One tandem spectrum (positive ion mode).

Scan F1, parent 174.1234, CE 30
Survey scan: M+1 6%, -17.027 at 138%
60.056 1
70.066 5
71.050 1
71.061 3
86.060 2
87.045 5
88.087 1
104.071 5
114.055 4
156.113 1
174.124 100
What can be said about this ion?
Likely formula C7H15N3O2 ([M+H]+, ion C7H16N3O2+). Observed at 9.8 min.
Assigned peaks: 70.066 C4H8N+ | 71.050 C4H7O+ | 71.061 C3H7N2+ | 86.060 C4H8NO+ loss of C3H8N2O | 87.045 C4H7O2+ loss of C3H9N3 | 88.087 C3H10N3+ loss of C4H6O2 | 104.071 C4H10NO2+ loss of C3H6N2 | 114.055 C5H8NO2+ loss of C2H8N2 | 156.113 C7H14N3O+ loss of H2O | 174.124 C7H16N3O2+ (precursor)
Chance of each structure for C7H15N3O2 [M+H]+: 0.16 CN=C(NC)NCCCC(=O)O (in silico) | 0.04 NIO, CC(=N)NCCCC(N)C(=O)O | 0.80 not listed

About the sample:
Organism: Mus musculus
Acquired on: Thermo Q Exactive HF-X Orbitrap
Genotype: hepatic Pptc7 knockout
Material: Liver
Method: HILIC positive mode
Extract: acetonitrile/methanol/water 4/4/2
Treatment: fasting 18 h
This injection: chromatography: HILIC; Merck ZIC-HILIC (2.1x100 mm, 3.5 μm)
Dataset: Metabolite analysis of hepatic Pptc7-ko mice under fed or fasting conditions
